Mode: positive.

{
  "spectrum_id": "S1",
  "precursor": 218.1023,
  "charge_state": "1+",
  "peaks": [[70.065, 7], [84.081, 8, "C5H10N+"], [96.081, 5], [100.039, 5], [100.076, 73, "C5H10NO+"], [101.059, 4], [114.066, 3], [114.091, 22], [126.091, 7, "C7H12NO+ (loss of C2H4O4)"], [128.071, 4, "C6H10NO2+ (loss of C3H6O3)"], [154.086, 23, "C8H12NO2+ (loss of CH2O2 + H2O)"], [172.097, 100, "C8H14NO3+ (loss of CH2O2)"], [182.081, 14, "C9H12NO3+ (loss of 2 H2O)"], [200.092, 25, "C9H14NO4+ (loss of H2O)"], [209.774, 4], [218.102, 39, "C9H16NO5+ (precursor)"]]
}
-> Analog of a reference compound (CC(NC(C(=O)O)C(C)O)C(=O)O); mass difference +26.0157, +C2H2. That gives C9H15NO5 ([M+H]+). Probably C2H2 more (two carbons and a double bond); the site is not known. The formula is firmer than the structure. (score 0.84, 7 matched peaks). Retention 3.6 min. CE 30.

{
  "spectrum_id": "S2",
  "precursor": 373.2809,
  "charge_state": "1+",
  "peaks": [[70.065, 3, "C4H8N+"], [84.081, 15, "C5H10N+"], [86.097, 54, "C5H12N+"], [129.102, 16, "C6H13N2O+"], [130.086, 21, "C6H12NO2+"], [147.113, 41, "C6H15N2O2+"], [199.181, 16, "C11H23N2O+"], [227.176, 7, "C12H23N2O2+"], [242.186, 2, "C12H24N3O2+"], [260.197, 10, "C12H26N3O3+"], [373.281, 100, "C18H37N4O4+ (precursor)"]]
}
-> Level 2: isoleucylisoleucyllysine | C18H36N4O4 | [M+H]+ | CCC(C)C(N)C(=O)NC(C(=O)NC(CCCCN)C(=O)O)C(C)CC A positional isomer or stereoisomer could give the same spectrum. Retention 3.7 min. CE 30.

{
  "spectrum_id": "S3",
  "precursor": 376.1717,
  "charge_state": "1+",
  "peaks": [[70.065, 14, "C4H8N+"], [72.081, 11, "C4H10N+"], [84.045, 7, "C4H6NO+"], [84.081, 12, "C5H10N+"], [86.097, 51, "C5H12N+"], [102.055, 5, "C4H8NO2+"], [110.071, 7, "C5H8N3+"], [116.070, 5, "C5H10NO2+"], [129.102, 6, "C6H13N2O+"], [130.050, 5, "C5H8NO3+"], [148.061, 25, "C5H10NO4+"], [155.118, 4, "C8H15N2O+"], [183.114, 4], [201.124, 100, "C9H17N2O3+"], [214.107, 4], [229.119, 40, "C10H17N2O4+"], [245.114, 4, "C10H17N2O5+"], [247.129, 6, "C10H19N2O5+"]]
}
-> Likely formula C15H25N3O8 ([M+H]+, ion C15H26N3O8+). (p = 0.96). Retention 3.7 min. CE 30.
Possible structures for C15H25N3O8 [M+H]+ (probability): Asp-Ile-Glu, CCC(C)C(NC(=O)C(N)CC(=O)O)C(=O)NC(CCC(=O)O)C(=O)O 7% | Asp-Leu-Glu, CC(C)CC(NC(=O)C(N)CC(=O)O)C(=O)NC(CCC(=O)O)C(=O)O 5% | something else 88%

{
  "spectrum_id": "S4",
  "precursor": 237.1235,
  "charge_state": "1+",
  "peaks": [[120.081, 100, "C8H10N+"], [237.123, 13, "C12H17N2O3+ (precursor)"]]
}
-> Likely formula C12H16N2O3 ([M+H]+, ion C12H17N2O3+). (p = 0.99). Retention 3.7 min. CE 30.

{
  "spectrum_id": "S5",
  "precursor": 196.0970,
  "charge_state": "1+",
  "peaks": [[119.049, 13, "C8H7O+ (loss of C2H7NO2)"], [136.076, 100, "C8H10NO+ tyrosine immonium"], [137.060, 41, "C8H9O2+ (loss of C2H5NO)"], [147.044, 11, "C9H7O2+ (loss of CH7NO)"], [179.070, 39, "C10H11O3+ (loss of NH3)"], [196.097, 11, "C10H14NO3+ (precursor)"]]
}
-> [M+H]+, C10H13NO3, C(c1ccc(O)cc1)C(N)C(=O)OC, Tyrosine methyl ester [level 2]. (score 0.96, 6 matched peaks). Retention 3.7 min. CE 30.

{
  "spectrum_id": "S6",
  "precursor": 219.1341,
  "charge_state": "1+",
  "peaks": [[60.045, 100, "C2H6NO+"], [74.060, 10, "C3H8NO+"], [86.097, 46, "C5H12N+"], [87.055, 4, "C3H7N2O+"], [118.086, 3], [132.102, 77, "C6H14NO2+ (loss of C3H5NO2)"], [141.001, 4], [173.129, 47, "C8H17N2O2+ (loss of CH2O2)"], [201.123, 14, "C9H17N2O3+ (loss of H2O)"], [219.134, 40, "C9H19N2O4+ (precursor)"]]
}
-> Level 2: Serylleucine | C9H18N2O4 | [M+H]+ | O=C(O)C(CC(C)C)NC(=O)C(N)CO The spectrum does not separate it from Ser-Ile (CCC(C)C(NC(=O)C(N)CO)C(=O)O). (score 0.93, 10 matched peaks). Retention 3.5 min. CE 30.

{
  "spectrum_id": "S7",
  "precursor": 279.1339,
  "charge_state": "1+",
  "peaks": [[70.065, 22, "C4H8N+ pyrrolinium (proline/pyrrolidine immonium)"], [84.081, 4, "C5H10N+"], [86.097, 28, "C5H12N+"], [114.055, 4, "C5H8NO2+ from *N1CCCC1C(=O)O"], [116.071, 100, "C5H10NO2+ from *N1CCCC1C(=O)O"], [119.049, 4, "C8H7O+"], [120.081, 3, "C8H10N+ phenylalanine immonium"], [129.102, 8], [132.065, 4], [136.076, 89, "C8H10NO+ tyrosine immonium"], [147.044, 4, "C9H7O2+"], [187.108, 16], [215.139, 6], [240.135, 4], [262.107, 7, "C14H16NO4+ (loss of NH3)"], [279.134, 59, "C14H19N2O4+ (precursor)"]]
}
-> tyrosyl-proline, C14H18N2O4, [M+H]+, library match (level 2). SMILES NC(Cc1ccc(O)cc1)C(=O)N1CCCC1C(=O)O. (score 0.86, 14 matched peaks). Retention 3.7 min. CE 30.

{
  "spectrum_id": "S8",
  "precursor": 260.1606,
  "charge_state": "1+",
  "peaks": [[83.061, 25, "C4H7N2+"], [84.045, 28, "C4H6NO+"], [84.081, 14, "C5H10N+"], [86.097, 42, "C5H12N+"], [101.071, 7, "C4H9N2O+"], [129.066, 4, "C5H9N2O2+"], [129.102, 15, "C6H13N2O+"], [130.086, 11, "C6H12NO2+"], [132.102, 30, "C6H14NO2+"], [147.113, 17, "C6H15N2O2+"], [196.145, 9, "C10H18N3O+ (loss of CH2O2 + H2O)"], [197.129, 33, "C10H17N2O2+ (loss of CH5NO2)"], [225.124, 4, "C11H17N2O3+ (loss of H2O + NH3)"], [242.150, 100, "C11H20N3O3+ (loss of H2O)"], [242.182, 3], [243.134, 62, "C11H19N2O4+ (loss of NH3)"], [260.161, 11, "C11H22N3O4+ (precursor)"]]
}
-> Likely formula C11H21N3O4 ([M+H]+, ion C11H22N3O4+). (p = 0.96). Retention 3.7 min. CE 30.
Possible structures for C11H21N3O4 [M+H]+ (probability): Gln-Ile, CCC(C)C(NC(=O)C(N)CCC(N)=O)C(=O)O 10% | Gln-Leu, CC(C)CC(NC(=O)C(N)CCC(N)=O)C(=O)O 6% | something else 84%

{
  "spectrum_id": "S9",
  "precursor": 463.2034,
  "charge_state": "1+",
  "peaks": [[70.065, 16, "C4H8N+"], [84.081, 13, "C5H10N+"], [86.097, 100, "C5H12N+"], [171.077, 11, "C7H11N2O3+"], [189.087, 9, "C7H13N2O4+"], [199.072, 7, "C8H11N2O4+"], [201.123, 9, "C9H17N2O3+"], [211.144, 14, "C11H19N2O2+"], [217.083, 22, "C8H13N2O5+"], [235.093, 12, "C8H15N2O6+"], [245.077, 11, "C9H13N2O6+"], [247.129, 40, "C10H19N2O5+"], [284.160, 10, "C13H22N3O4+"], [312.156, 27, "C14H22N3O5+"], [330.166, 8, "C14H24N3O6+"], [372.176, 10, "C16H26N3O7+ (loss of C2H5NO3)"], [445.192, 13, "C18H29N4O9+ (loss of H2O)"], [463.205, 13, "C18H31N4O10+ (precursor)"]]
}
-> Likely formula C18H30N4O10 ([M+H]+, ion C18H31N4O10+). (p = 0.95). Retention 3.8 min. CE 30.
Possible structures for C18H30N4O10 [M+H]+ (probability): Asp-Leu-Thr-Asp, CC(C)CC(NC(=O)C(N)CC(=O)O)C(=O)NC(C(=O)NC(CC(=O)O)C(=O)O)C(C)O 12% | CC(C)CC(N)C(=O)NC(CC(=O)O)C(=O)NC(C(=O)NC(CC(=O)O)C(=O)O)C(C)O (in silico) 9% | something else 79%

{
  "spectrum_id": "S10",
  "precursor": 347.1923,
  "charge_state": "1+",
  "peaks": [[70.065, 11, "C4H8N+"], [72.081, 5, "C4H10N+"], [74.060, 4], [75.056, 11, "C2H7N2O+"], [84.081, 17, "C5H10N+"], [86.097, 45, "C5H12N+"], [102.055, 4, "C4H8NO2+"], [116.071, 5, "C5H10NO2+"], [120.066, 17, "C4H10NO3+"], [120.081, 5, "C8H10N+"], [129.102, 4, "C6H13N2O+"], [143.118, 100, "C7H15N2O+"], [159.077, 57, "C6H11N2O3+"], [171.113, 39, "C8H15N2O2+"], [177.087, 43, "C6H13N2O4+"], [228.134, 11, "C10H18N3O3+"], [311.171, 6, "C14H23N4O4+ (loss of 2 H2O)"], [329.182, 36, "C14H25N4O5+ (loss of H2O)"]]
}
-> Likely formula C14H26N4O6 ([M+H]+, ion C14H27N4O6+). (p = 0.98). Retention 3.6 min. CE 30.

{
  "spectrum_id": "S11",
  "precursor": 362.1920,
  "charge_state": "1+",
  "peaks": [[70.029, 5, "C3H4NO+"], [70.065, 12, "C4H8N+"], [72.081, 4, "C4H10N+"], [84.045, 7, "C4H6NO+"], [84.081, 8, "C5H10N+"], [86.097, 100, "C5H12N+"], [87.100, 5], [102.055, 14, "C4H8NO2+"], [110.071, 6, "C5H8N3+"], [120.065, 12, "C4H10NO3+"], [130.086, 3], [213.087, 12, "C9H13N2O4+"], [215.139, 54, "C10H19N2O3+"], [231.098, 16, "C9H15N2O5+"], [243.134, 85, "C11H19N2O4+"], [249.110, 6], [268.092, 5], [344.182, 21, "C15H26N3O6+ (loss of H2O)"]]
}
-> Likely formula C15H27N3O7 ([M+H]+, ion C15H28N3O7+). Likely class: Polypeptides. (p = 0.98). Retention 3.8 min. CE 30.
Possible structures for C15H27N3O7 [M+H]+ (probability): Ile-Glu-Thr, CCC(C)C(N)C(=O)NC(CCC(=O)O)C(=O)NC(C(=O)O)C(C)O 23% | Leu-Glu-Thr, CC(C)CC(N)C(=O)NC(CCC(=O)O)C(=O)NC(C(=O)O)C(C)O 5% | something else 72%

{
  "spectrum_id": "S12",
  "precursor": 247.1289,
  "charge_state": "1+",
  "peaks": [[69.070, 10, "C5H9+"], [86.097, 75, "C5H12N+"], [88.040, 40, "C3H6NO2+"], [116.071, 14, "C5H10NO2+"], [132.102, 63, "C6H14NO2+"], [141.102, 32, "C7H13N2O+"], [156.102, 10, "C8H14NO2+ (loss of C2H5NO3)"], [166.086, 22, "C9H12NO2+ (loss of CH7NO3)"], [167.090, 12], [183.112, 9, "C9H15N2O2+ (loss of CH2O2 + H2O)"], [187.108, 21, "C8H15N2O3+ (loss of C2H4O2)"], [188.111, 10], [201.124, 100, "C9H17N2O3+ (loss of CH2O2)"], [212.092, 29, "C10H14NO4+ (loss of H2O + NH3)"], [213.095, 17], [229.118, 18, "C10H17N2O4+ (loss of H2O)"], [230.122, 17], [247.129, 40, "C10H19N2O5+ (precursor)"]]
}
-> C10H18N2O5, seen as [M+H]+. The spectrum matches aspartylleucine, CC(C)CC(NC(=O)C(N)CC(=O)O)C(=O)O (MSI level 2). A positional isomer or stereoisomer could give the same spectrum. Retention 3.6 min. CE 30.

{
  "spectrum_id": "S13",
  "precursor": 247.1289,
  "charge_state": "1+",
  "peaks": [[69.070, 10, "C5H9+"], [70.065, 10, "C4H8N+"], [72.081, 29, "C4H10N+"], [84.045, 24, "C4H6NO+"], [84.081, 19, "C5H10N+"], [86.097, 83, "C5H12N+"], [88.040, 44, "C3H6NO2+"], [118.086, 29], [132.102, 62, "C6H14NO2+"], [141.102, 29, "C7H13N2O+"], [156.103, 13, "C8H14NO2+ (loss of C2H5NO3)"], [166.086, 23, "C9H12NO2+ (loss of CH7NO3)"], [183.113, 63, "C9H15N2O2+ (loss of CH2O2 + H2O)"], [187.108, 17, "C8H15N2O3+ (loss of C2H4O2)"], [201.124, 100, "C9H17N2O3+ (loss of CH2O2)"], [212.091, 30, "C10H14NO4+ (loss of H2O + NH3)"], [229.119, 83, "C10H17N2O4+ (loss of H2O)"], [247.131, 48, "C10H19N2O5+ (precursor)"]]
}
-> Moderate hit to aspartylleucine, CC(C)CC(NC(=O)C(N)CC(=O)O)C(=O)O; C10H18N2O5 as [M+H]+. The formula is firmer than the structure. Retention 3.5 min. CE 30.

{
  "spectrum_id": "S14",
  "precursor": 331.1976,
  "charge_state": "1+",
  "peaks": [[70.065, 22, "C4H8N+"], [72.081, 31, "C4H10N+"], [74.060, 6, "C3H8NO+"], [84.045, 7, "C4H6NO+"], [84.081, 23, "C5H10N+"], [86.097, 100, "C5H12N+"], [101.071, 6, "C4H9N2O+"], [129.102, 9, "C6H13N2O+"], [131.118, 14, "C6H15N2O+"], [200.103, 23, "C8H14N3O3+"], [201.087, 16, "C8H13N2O4+"], [201.123, 6, "C9H17N2O3+"], [208.096, 15, "C11H14NO3+"], [214.108, 6, "C10H16NO4+"], [218.114, 14, "C8H16N3O4+"], [225.124, 10, "C11H17N2O3+"], [242.150, 46, "C11H20N3O3+ (loss of C3H7NO2)"], [331.196, 14, "C14H27N4O5+ (precursor)"]]
}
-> Likely formula C14H26N4O5 ([M+H]+, ion C14H27N4O5+). (p = 0.95). Retention 3.8 min. CE 30.

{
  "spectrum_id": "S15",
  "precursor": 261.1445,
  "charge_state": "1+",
  "peaks": [[69.070, 4, "C5H9+"], [84.045, 41, "C4H6NO+"], [84.081, 4], [86.097, 55, "C5H12N+"], [102.055, 12, "C4H8NO2+"], [129.066, 19, "C5H9N2O2+"], [132.102, 35, "C6H14NO2+"], [169.134, 3], [197.129, 94, "C10H17N2O2+ (loss of CH2O2 + H2O)"], [225.124, 8, "C11H17N2O3+ (loss of 2 H2O)"], [243.134, 100, "C11H19N2O4+ (loss of H2O)"]]
}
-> Likely formula C11H20N2O5 ([M+H]+, ion C11H21N2O5+). (p = 0.97). Retention 3.6 min. CE 30.
Possible structures for C11H20N2O5 [M+H]+ (probability): glutamylisoleucine, CCC(C)C(NC(=O)C(N)CCC(=O)O)C(=O)O 43% | Glu-Leu, CC(C)CC(NC(=O)C(N)CCC(=O)O)C(=O)O 3% | gamma-Glu-Ile, CCC(C)C(NC(=O)CCC(N)C(=O)O)C(=O)O 3% | something else 51%

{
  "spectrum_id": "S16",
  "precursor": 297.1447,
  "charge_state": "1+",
  "peaks": [[60.045, 2, "C2H6NO+"], [70.065, 4, "C4H8N+"], [72.081, 2, "C4H10N+"], [84.081, 14, "C5H10N+"], [85.065, 1, "C5H9O+"], [86.097, 9, "C5H12N+"], [110.071, 2], [110.096, 1, "C7H12N+"], [126.055, 10, "C6H8NO2+"], [126.091, 3, "C7H12NO+"], [129.102, 1, "C6H13N2O+"], [130.086, 8, "C6H12NO2+"], [154.086, 1, "C8H12NO2+"], [156.076, 2], [172.097, 1, "C8H14NO3+"], [209.129, 1, "C11H17N2O2+ (loss of C3H4O3)"], [255.134, 4, "C12H19N2O4+ (loss of C2H2O)"], [297.145, 100, "C14H21N2O5+ (precursor)"]]
}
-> Likely formula C14H20N2O5 ([M+H]+, ion C14H21N2O5+). (p = 0.92). Retention 3.8 min. CE 30.
Possible structures (probability): CC(=O)NC(CCCCn1ccc(=O)c(O)c1C)C(=O)O as [M+H]+ (in silico) 7% | CC(=O)NC(CCCC[n+]1cc(O)cc(CO)c1)C(=O)O as [M]+ 6% | CC(=O)NC(CCCCn1cc(O)c(=O)cc1C)C(=O)O as [M+H]+ (in silico) 5% | something else 82%

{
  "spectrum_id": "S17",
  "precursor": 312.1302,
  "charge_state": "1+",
  "peaks": [[70.065, 4], [84.081, 5, "C5H10N+"], [180.088, 100, "C7H10N5O+"], [295.130, 4]]
}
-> Likely formula C12H17N5O5 ([M+H]+, ion C12H18N5O5+). (p = 0.79). Retention 3.5 min. CE 30.

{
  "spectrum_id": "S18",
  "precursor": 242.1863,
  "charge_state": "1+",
  "peaks": [[84.081, 11, "C5H10N+"], [86.097, 11, "C5H12N+"], [112.076, 5, "C6H10NO+"], [129.102, 3, "C6H13N2O+"], [141.102, 16, "C7H13N2O+"], [152.144, 3], [197.165, 13, "C11H21N2O+ (loss of CH3NO)"], [225.160, 74, "C12H21N2O2+ (loss of NH3)"], [242.186, 100, "C12H24N3O2+ (precursor)"]]
}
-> Likely formula C12H23N3O2 ([M+H]+, ion C12H24N3O2+). (p = 0.74). Retention 3.8 min. CE 30.
Possible structures for C12H23N3O2 [M+H]+ (probability): 3-(4-aminobutyl)-6-(2-methylpropyl)piperazine-2,5-dione, CC(C)CC1NC(=O)C(CCCCN)NC1=O 40% | 3-(4-aminobutyl)-6-[(2S)-butan-2-yl]piperazine-2,5-dione, CCC(C)C1NC(=O)C(CCCCN)NC1=O (in silico) 10% | something else 50%

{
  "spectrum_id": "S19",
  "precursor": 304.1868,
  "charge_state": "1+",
  "peaks": [[56.050, 4, "C3H6N+"], [70.065, 5, "C4H8N+"], [72.081, 4], [74.060, 11, "C3H8NO+"], [84.045, 3], [84.081, 6, "C5H10N+"], [86.097, 31, "C5H12N+"], [101.071, 14, "C4H9N2O+"], [142.123, 4, "C8H16NO+"], [143.118, 5, "C7H15N2O+"], [187.144, 100, "C9H19N2O2+"], [201.124, 3], [203.139, 6, "C9H19N2O3+"], [215.139, 53, "C10H19N2O3+ (loss of C3H7NO2)"], [304.186, 3, "C13H26N3O5+ (precursor)"]]
}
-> Likely formula C13H25N3O5 ([M+H]+, ion C13H26N3O5+). (p = 0.99). Retention 3.7 min. CE 30.
Possible structures for C13H25N3O5 [M+H]+ (probability): Thr-Leu-Ala, CC(C)CC(NC(=O)C(N)C(C)O)C(=O)NC(C)C(=O)O 29% | Thr-Ile-Ala, CCC(C)C(NC(=O)C(N)C(C)O)C(=O)NC(C)C(=O)O 12% | something else 59%

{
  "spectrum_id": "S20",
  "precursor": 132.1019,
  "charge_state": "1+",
  "peaks": [[69.070, 6, "C5H9+ (loss of CH5NO2)"], [86.097, 100, "C5H12N+ (loss of CH2O2)"], [99.004, 4], [122.019, 8]]
}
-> Likely formula C6H13NO2 ([M+H]+, ion C6H14NO2+). (p = 0.98). Retention 3.6 min. CE 30.
Possible structures for C6H13NO2 [M+H]+ (probability): Leucine, CC(C)CC(N)C(=O)O 10% | Isoleucine, CCC(C)C(N)C(=O)O 10% | Norleucine, CCCCC(N)C(=O)O 3% | something else 77%

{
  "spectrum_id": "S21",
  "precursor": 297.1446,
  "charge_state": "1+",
  "peaks": [[60.045, 2, "C2H6NO+"], [70.065, 3, "C4H8N+"], [84.081, 12, "C5H10N+"], [85.065, 1, "C5H9O+"], [86.097, 2, "C5H12N+"], [110.097, 1, "C7H12N+"], [126.055, 9, "C6H8NO2+"], [126.091, 3, "C7H12NO+"], [128.107, 1, "C7H14NO+"], [130.086, 7, "C6H12NO2+"], [151.039, 2, "C8H7O3+"], [154.086, 1, "C8H12NO2+"], [172.097, 1, "C8H14NO3+"], [209.128, 1, "C11H17N2O2+ (loss of C3H4O3)"], [210.112, 1, "C11H16NO3+ (loss of C3H5NO2)"], [255.134, 4, "C12H19N2O4+ (loss of C2H2O)"], [279.134, 1, "C14H19N2O4+ (loss of H2O)"], [297.144, 100, "C14H21N2O5+ (precursor)"]]
}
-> Likely formula C14H20N2O5 ([M+H]+, ion C14H21N2O5+). (p = 0.94). Retention 3.8 min. CE 30.
Possible structures (probability): CC(=O)NC(CCCCn1ccc(=O)c(O)c1C)C(=O)O as [M+H]+ (in silico) 7% | CC(=O)NC(CCCC[n+]1cc(O)cc(CO)c1)C(=O)O as [M]+ 6% | CC(=O)NC(CCCCn1cc(O)c(=O)cc1C)C(=O)O as [M+H]+ (in silico) 5% | something else 82%

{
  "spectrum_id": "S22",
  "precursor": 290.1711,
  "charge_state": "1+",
  "peaks": [[60.045, 9, "C2H6NO+"], [70.065, 5, "C4H8N+"], [74.060, 5, "C3H8NO+"], [84.081, 3], [86.097, 72, "C5H12N+"], [87.056, 8, "C3H7N2O+"], [120.066, 17, "C4H10NO3+"], [128.107, 4], [143.118, 71, "C7H15N2O+"], [171.113, 24, "C8H15N2O2+"], [173.129, 100, "C8H17N2O2+"], [201.124, 46, "C9H17N2O3+ (loss of C3H7NO2)"], [203.139, 4], [215.138, 4], [226.072, 4], [272.161, 23, "C12H22N3O4+ (loss of H2O)"]]
}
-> Likely formula C12H23N3O5 ([M+H]+, ion C12H24N3O5+). (p = 0.99). Retention 3.7 min. CE 30.
Possible structures for C12H23N3O5 [M+H]+ (probability): Leu-Ser-Ala, CC(C)CC(N)C(=O)NC(CO)C(=O)NC(C)C(=O)O 8% | Ser-Leu-Ala, CC(C)CC(NC(=O)C(N)CO)C(=O)NC(C)C(=O)O 7% | Gly-Leu-Thr, CC(C)CC(NC(=O)CN)C(=O)NC(C(=O)O)C(C)O 6% | something else 79%

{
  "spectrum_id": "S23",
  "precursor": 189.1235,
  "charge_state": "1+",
  "peaks": [[69.070, 3], [75.055, 20, "C2H7N2O+"], [86.097, 90, "C5H12N+"], [132.102, 63, "C6H14NO2+ (loss of C2H3NO)"], [143.118, 100, "C7H15N2O+ (loss of CH2O2)"], [156.089, 5], [189.123, 8, "C8H17N2O3+ (precursor)"]]
}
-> The ion is C8H17N2O3+. (p = 1.00). Retention 3.6 min. CE 30.

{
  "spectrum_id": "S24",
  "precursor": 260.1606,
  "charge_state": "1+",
  "peaks": [[83.061, 14, "C4H7N2+"], [84.045, 16, "C4H6NO+"], [84.081, 5, "C5H10N+"], [86.097, 72, "C5H12N+"], [101.071, 4, "C4H9N2O+"], [110.071, 3], [130.086, 3], [132.102, 17, "C6H14NO2+"], [143.118, 100, "C7H15N2O+"], [171.113, 42, "C8H15N2O2+ (loss of C3H7NO2)"], [196.144, 5, "C10H18N3O+ (loss of CH2O2 + H2O)"], [197.129, 19, "C10H17N2O2+ (loss of CH5NO2)"], [242.150, 65, "C11H20N3O3+ (loss of H2O)"], [243.134, 38, "C11H19N2O4+ (loss of NH3)"], [260.164, 8, "C11H22N3O4+ (precursor)"]]
}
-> Likely formula C11H21N3O4 ([M+H]+, ion C11H22N3O4+). Likely class: Carboxylic acids and derivatives. (p = 0.98). Retention 3.8 min. CE 30.
Possible structures for C11H21N3O4 [M+H]+ (probability): Gln-Ile, CCC(C)C(NC(=O)C(N)CCC(N)=O)C(=O)O 13% | Gln-Leu, CC(C)CC(NC(=O)C(N)CCC(N)=O)C(=O)O 4% | something else 83%

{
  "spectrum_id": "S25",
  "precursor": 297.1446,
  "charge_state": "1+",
  "peaks": [[60.045, 2, "C2H6NO+"], [70.065, 2, "C4H8N+"], [84.081, 14, "C5H10N+"], [85.065, 1, "C5H9O+"], [86.097, 4, "C5H12N+"], [110.096, 2, "C7H12N+"], [126.055, 11, "C6H8NO2+"], [126.091, 4, "C7H12NO+"], [128.107, 1, "C7H14NO+"], [129.102, 1, "C6H13N2O+"], [130.086, 8, "C6H12NO2+"], [154.086, 2, "C8H12NO2+"], [172.097, 1, "C8H14NO3+"], [209.128, 1, "C11H17N2O2+ (loss of C3H4O3)"], [210.113, 1, "C11H16NO3+ (loss of C3H5NO2)"], [255.134, 5, "C12H19N2O4+ (loss of C2H2O)"], [279.134, 1, "C14H19N2O4+ (loss of H2O)"], [297.145, 100, "C14H21N2O5+ (precursor)"]]
}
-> Likely formula C14H20N2O5 ([M+H]+, ion C14H21N2O5+). (p = 0.92). Retention 3.7 min. CE 30.
Possible structures (probability): CC(=O)NC(CCCCn1cc(O)c(=O)cc1C)C(=O)O as [M+H]+ (in silico) 7% | CC(=O)NC(CCCC[n+]1cc(O)cc(CO)c1)C(=O)O as [M]+ 4% | CC(=O)NC(CCCCn1ccc(=O)c(O)c1C)C(=O)O as [M+H]+ (in silico) 4% | something else 85%

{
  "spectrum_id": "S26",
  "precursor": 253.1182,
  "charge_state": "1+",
  "peaks": [[70.065, 2, "C4H8N+"], [72.081, 4, "C4H10N+"], [84.081, 4, "C5H10N+"], [86.097, 3, "C5H12N+"], [96.045, 9, "C5H6NO+"], [100.075, 2, "C5H10NO+"], [166.086, 1], [207.113, 35, "C11H15N2O2+ (loss of CH2O2)"], [253.118, 100, "C12H17N2O4+ (precursor)"]]
}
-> The ion is C12H17N2O4+. (p = 1.00). Retention 3.7 min. CE 30.
Possible structures for C12H16N2O4 [M+H]+ (probability): 3-methyl-2-[(2-pyridin-3-yloxyacetyl)amino]butanoic acid, CC(C)C(NC(=O)COc1cccnc1)C(=O)O 17% | something else 83%

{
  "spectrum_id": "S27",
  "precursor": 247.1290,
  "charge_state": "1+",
  "peaks": [[56.050, 10, "C3H6N+"], [69.070, 3], [70.029, 24, "C3H4NO+"], [70.065, 6, "C4H8N+"], [74.024, 16, "C2H4NO2+"], [86.097, 83, "C5H12N+"], [104.053, 22], [116.071, 32, "C5H10NO2+"], [132.102, 29, "C6H14NO2+"], [155.118, 13, "C8H15N2O+ (loss of C2H4O4)"], [158.061, 3], [201.123, 100, "C9H17N2O3+ (loss of CH2O2)"], [229.118, 4, "C10H17N2O4+ (loss of H2O)"], [247.129, 53, "C10H19N2O5+ (precursor)"]]
}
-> The ion is C10H19N2O5+. (p = 1.00). Retention 3.8 min. CE 30.

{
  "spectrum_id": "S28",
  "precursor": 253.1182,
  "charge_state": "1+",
  "peaks": [[56.050, 8, "C3H6N+"], [82.066, 42, "C5H8N+"], [84.045, 8, "C4H6NO+"], [84.081, 80, "C5H10N+"], [86.097, 8, "C5H12N+"], [96.045, 73, "C5H6NO+"], [120.081, 11, "C8H10N+"], [124.076, 11, "C7H10NO+"], [128.071, 60, "C6H10NO2+"], [130.086, 13, "C6H12NO2+"], [148.076, 10, "C9H10NO+"], [165.102, 27, "C9H13N2O+ (loss of C3H4O3)"], [166.086, 100, "C9H12NO2+ (loss of C3H5NO2)"], [167.118, 9, "C9H15N2O+ (loss of C3H2O3)"], [207.113, 19, "C11H15N2O2+ (loss of CH2O2)"], [211.108, 26, "C10H15N2O3+ (loss of C2H2O)"], [235.109, 10], [253.119, 51, "C12H17N2O4+ (precursor)"]]
}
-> The ion is C12H17N2O4+. (p = 0.99). Retention 3.5 min. CE 30.

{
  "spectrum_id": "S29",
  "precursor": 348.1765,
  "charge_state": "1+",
  "peaks": [[70.065, 7, "C4H8N+"], [74.060, 4], [84.081, 5, "C5H10N+"], [86.097, 35, "C5H12N+"], [88.040, 4, "C3H6NO2+"], [110.071, 3], [120.066, 10, "C4H10NO3+"], [141.102, 7, "C7H13N2O+"], [156.102, 5, "C8H14NO2+"], [183.113, 6, "C9H15N2O2+"], [201.123, 100, "C9H17N2O3+"], [229.118, 33, "C10H17N2O4+"], [312.153, 3], [330.166, 19, "C14H24N3O6+ (loss of H2O)"]]
}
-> Likely formula C14H25N3O7 ([M+H]+, ion C14H26N3O7+). (p = 0.96). Retention 3.8 min. CE 30.
Possible structures for C14H25N3O7 [M+H]+ (probability): Asp-Leu-Thr, CC(C)CC(NC(=O)C(N)CC(=O)O)C(=O)NC(C(=O)O)C(C)O 19% | Asp-Ile-Thr, CCC(C)C(NC(=O)C(N)CC(=O)O)C(=O)NC(C(=O)O)C(C)O 13% | something else 68%

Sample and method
Mass spectrometer: Thermo Q Exactive Orbitrap
Run details: run type: pooled QC; material: Feces; chromatography: Reversed phase; Thermo Hypersil GOLD aQ (100 x 2.1mm,1.9um)
Study: An anaerobic pathogen operates oxidative metabolism to colonize the inflamed intestine
Accession: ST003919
